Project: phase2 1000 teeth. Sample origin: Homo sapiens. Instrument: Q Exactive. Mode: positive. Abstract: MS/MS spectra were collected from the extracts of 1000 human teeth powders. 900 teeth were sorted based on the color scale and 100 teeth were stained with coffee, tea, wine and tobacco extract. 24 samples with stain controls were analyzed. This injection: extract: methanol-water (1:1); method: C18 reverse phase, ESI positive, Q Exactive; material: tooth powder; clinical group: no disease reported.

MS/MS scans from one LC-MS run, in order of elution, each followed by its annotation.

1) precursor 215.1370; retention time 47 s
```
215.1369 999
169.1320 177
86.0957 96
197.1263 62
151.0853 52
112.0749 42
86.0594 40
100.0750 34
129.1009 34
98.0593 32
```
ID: Likely formula C10H18N2O3 ([M+H]+, ion C10H19N2O3+). (p = 0.84).
Structure candidates for C10H18N2O3 [M+H]+, most likely first: H-Pro-Val-OH, CC(C)C(NC(=O)C1CCCN1)C(=O)O, p=20%; something else, p=80%
Fragment ions: 215.1369 C10H19N2O3+ precursor; 197.1263 C10H17N2O2+ (H2O lost); 169.1320 C9H17N2O+ (CH2O2 lost); 151.0853 C8H11N2O+ (C2H8O2 lost); 129.1009 C6H13N2O+ (C4H6O2 lost); 112.0749 C6H10NO+; 100.0750 C5H10NO+; 98.0593 C5H8NO+; 86.0957 C5H12N+; 86.0594 C4H8NO+

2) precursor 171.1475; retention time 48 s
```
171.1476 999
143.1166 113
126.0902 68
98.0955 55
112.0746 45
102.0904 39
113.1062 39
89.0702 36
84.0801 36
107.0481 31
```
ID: Likely formula C9H18N2O ([M+H]+, ion C9H19N2O+). (p = 0.96).
Fragment ions: 171.1476 C9H19N2O+ precursor; 143.1166 C7H15N2O+ (C2H4 lost); 126.0902 C7H12NO+ (C2H7N lost); 113.1062 C6H13N2+ (C3H6O lost); 112.0746 C6H10NO+ (C3H9N lost); 102.0904 C5H12NO+ (C4H7N lost); 98.0955 C6H12N+ (C3H7NO lost); 89.0702 C3H9N2O+ (C6H10 lost); 84.0801 C5H10N+ (C4H9NO lost)

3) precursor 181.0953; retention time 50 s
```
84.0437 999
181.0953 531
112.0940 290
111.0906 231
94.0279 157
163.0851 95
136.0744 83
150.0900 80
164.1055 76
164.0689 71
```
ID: Composition C9H13N2O2+; not identified further. (p = 0.93).
Fragment ions: 181.0953 C9H13N2O2+ precursor; 164.0689 C9H10NO2+ (NH3 lost); 163.0851 C9H11N2O+ (H2O lost); 136.0744 C8H10NO+ (CH3NO lost); 111.0906 C6H11N2+ (C3H2O2 lost); 94.0279 C5H4NO+ (C4H9NO lost); 84.0437 C4H6NO+ (C5H7NO lost)

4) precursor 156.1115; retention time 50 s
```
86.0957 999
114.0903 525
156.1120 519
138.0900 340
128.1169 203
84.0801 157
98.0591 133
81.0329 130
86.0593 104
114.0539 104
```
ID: Likely formula C7H13N3O ([M+H]+, ion C7H14N3O+). (p = 0.95).
Structure candidates for C7H13N3O [M+H]+, most likely first: 2-amino-4-(2-methylpropyl)-1,4-dihydroimidazol-5-one, CC(C)CC1N=C(N)NC1=O, p=23%; 2-amino-4-butyl-1,4-dihydroimidazol-5-one, CCCCC1N=C(N)NC1=O, p=8%; 4-imino-5-(2-methylpropyl)imidazolidin-2-one, CC(C)CC1NC(=O)NC1=N, p=4%; something else, p=65%
Fragment ions: 156.1120 C7H14N3O+ precursor; 128.1169 C6H14N3+ (CO lost); 114.0903 C6H12NO+ (CH2N2 lost); 98.0591 C5H8NO+ (C2H6N2 lost); 86.0957 C5H12N+ (C2H2N2O lost); 86.0593 C4H8NO+ (C3H6N2 lost); 84.0801 C5H10N+ (C2H4N2O lost); 81.0329 C5H5O+ (C2H9N3 lost)

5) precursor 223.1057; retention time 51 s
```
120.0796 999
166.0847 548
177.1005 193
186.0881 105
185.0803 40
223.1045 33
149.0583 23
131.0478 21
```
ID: [M+H]+, C11H14N2O3, C(N)C(=O)NC(Cc1ccccc1)C(=O)O, Glycyl-L-phenylalanine [level 2]. Class: Organic acids and derivatives / Carboxylic acids and derivatives.
Fragment ions: 223.1045 C11H15N2O3+ precursor; 177.1005 C10H13N2O+ (CH2O2 lost); 166.0847 C9H12NO2+ from *NC(Cc1ccccc1)C(=O)O; 149.0583 C9H9O2+ from *C(Cc1ccccc1)C(=O)O; 131.0478 C9H7O+ (C2H8N2O2 lost); 120.0796 C8H10N+ phenylalanine immonium

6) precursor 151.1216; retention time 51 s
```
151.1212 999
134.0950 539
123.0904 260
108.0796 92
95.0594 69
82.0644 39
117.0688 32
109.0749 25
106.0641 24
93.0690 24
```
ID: Likely formula C9H14N2 ([M+H]+, ion C9H15N2+). (p = 0.72).
Fragment ions: 151.1212 C9H15N2+ precursor; 134.0950 C9H12N+ (NH3 lost); 123.0904 C7H11N2+ (C2H4 lost); 109.0749 C6H9N2+ (C3H6 lost); 108.0796 C7H10N+ (C2H5N lost); 106.0641 C7H8N+ (C2H7N lost); 95.0594 C5H7N2+ (C4H8 lost); 93.0690 C7H9+ (C2H6N2 lost); 82.0644 C5H8N+ (C4H7N lost)

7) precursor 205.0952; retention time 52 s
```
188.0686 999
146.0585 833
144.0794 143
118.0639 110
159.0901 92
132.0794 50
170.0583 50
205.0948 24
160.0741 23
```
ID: [M+H]+ of Tryptophan (C11H12N2O2); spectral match. NC(Cc1c[nH]c2ccccc12)C(=O)O Alternative with the same formula: O=C(O)CNCc1c[nH]c2ccccc12. Belongs to Indoles and derivatives.
Fragment ions: 205.0948 C11H13N2O2+ precursor; 188.0686 C11H10NO2+ (NH3 lost); 170.0583 C11H8NO+ (H2O + NH3 lost); 160.0741 C10H10NO+ (CH3NO lost); 159.0901 C10H11N2+ (CH2O2 lost); 146.0585 C9H8NO+ (C2H5NO lost); 144.0794 C10H10N+ (CH3NO2 lost); 132.0794 C9H10N+ (C2H3NO2 lost); 118.0639 C8H8N+ (C3H5NO2 lost)

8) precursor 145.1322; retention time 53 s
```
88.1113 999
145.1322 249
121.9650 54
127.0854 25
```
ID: Likely formula C7H16N2O ([M+H]+, ion C7H17N2O+). Class: Carboxylic acids and derivatives. (p = 0.97).
Structure candidates for C7H16N2O [M+H]+, most likely first: 2-amino-N-(3-methylbutyl)acetamide, CC(C)CCNC(=O)CN (in silico), p=4%; 2-amino-N-(2-methylbutyl)acetamide, CCC(C)CNC(=O)CN (in silico), p=4%; 2-amino-N-pentylacetamide, CCCCCNC(=O)CN (in silico), p=3%; something else, p=89%
Fragment ions: 145.1322 C7H17N2O+ precursor; 88.1113 C5H14N+ (C2H3NO lost)
